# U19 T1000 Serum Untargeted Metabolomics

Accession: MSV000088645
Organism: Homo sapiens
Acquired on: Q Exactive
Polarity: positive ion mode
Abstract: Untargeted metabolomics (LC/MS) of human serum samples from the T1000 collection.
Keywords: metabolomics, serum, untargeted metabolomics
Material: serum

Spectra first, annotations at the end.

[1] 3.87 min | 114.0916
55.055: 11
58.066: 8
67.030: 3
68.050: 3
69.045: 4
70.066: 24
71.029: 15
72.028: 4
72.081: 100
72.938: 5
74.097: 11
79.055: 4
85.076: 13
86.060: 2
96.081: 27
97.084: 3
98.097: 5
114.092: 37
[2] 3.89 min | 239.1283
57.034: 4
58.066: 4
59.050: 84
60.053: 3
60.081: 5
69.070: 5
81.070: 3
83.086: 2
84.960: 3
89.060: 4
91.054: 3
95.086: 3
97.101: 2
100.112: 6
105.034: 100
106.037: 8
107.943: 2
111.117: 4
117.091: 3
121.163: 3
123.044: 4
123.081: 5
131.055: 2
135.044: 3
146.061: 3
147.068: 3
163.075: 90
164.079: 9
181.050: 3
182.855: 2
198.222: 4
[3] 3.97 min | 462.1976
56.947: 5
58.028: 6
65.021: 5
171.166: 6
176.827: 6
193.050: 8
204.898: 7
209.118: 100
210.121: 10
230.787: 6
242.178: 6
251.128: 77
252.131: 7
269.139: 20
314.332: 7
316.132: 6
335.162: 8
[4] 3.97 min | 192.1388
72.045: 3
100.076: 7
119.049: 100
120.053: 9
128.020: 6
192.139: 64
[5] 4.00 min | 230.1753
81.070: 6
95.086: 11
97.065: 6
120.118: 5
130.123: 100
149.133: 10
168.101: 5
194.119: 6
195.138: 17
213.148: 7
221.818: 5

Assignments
1 (114.0916): Composition C6H12NO+; not identified further.
Peak assignments: 55.055 C4H7+ (C2H5NO lost) | 58.066 C3H8N+ (C3H4O lost) | 70.066 C4H8N+ (C2H4O lost) | 72.081 C4H10N+ (C2H2O lost) | 96.081 C6H10N+ (H2O lost) | 114.092 precursor
2 (239.1283): Ion C13H19O4+, likely [M+H]+ of C13H18O4; structure open. Class: Benzene and substituted derivatives.
Peak assignments: 57.034 C3H5O+ (C10H14O3 lost) | 59.050 C3H7O+ (C10H12O3 lost) | 69.070 C5H9+ (C8H10O4 lost) | 105.034 C7H5O+ (C6H14O3 lost) | 123.081 C8H11O+ (C5H8O3 lost) | 163.075 C10H11O2+ (C3H8O2 lost)
Structure candidates for C13H18O4 [M+H]+, most likely first: 0.05 1-(1-hydroxypropan-2-yloxy)propan-2-yl benzoate, CC(CO)OCC(C)OC(=O)c1ccccc1 | 0.04 3-(3-hydroxypropoxy)propyl benzoate, O=C(OCCCOCCCO)c1ccccc1 | 0.03 1-(2-hydroxypropoxy)propan-2-yl benzoate, CC(O)COCC(C)OC(=O)c1ccccc1 | 0.88 other
3 (462.1976): Ion C20H32NO11+, likely [M+NH4]+ of C20H28O11; structure open.
Peak assignments: 193.050 C10H9O4+ | 209.118 C12H17O3+ | 251.128 C14H19O4+ | 269.139 C14H21O5+ (C6H11NO6 lost)
4 (192.1388): Composition C12H18NO+; not identified further. Class: Benzene and substituted derivatives.
Peak assignments: 100.076 C5H10NO+ (C7H8 lost) | 119.049 C8H7O+ (C4H11N lost) | 192.139 precursor
5 (230.1753): Composition C12H24NO3+; not identified further.
Peak assignments: 81.070 C6H9+ (C6H15NO3 lost) | 95.086 C7H11+ (C5H13NO3 lost) | 97.065 C6H9O+ (C6H15NO2 lost) | 149.133 C11H17+ (CH7NO3 lost) | 168.101 C9H14NO2+ (C3H10O lost) | 195.138 C12H19O2+ (H2O + NH3 lost) | 213.148 C12H21O3+ (NH3 lost)
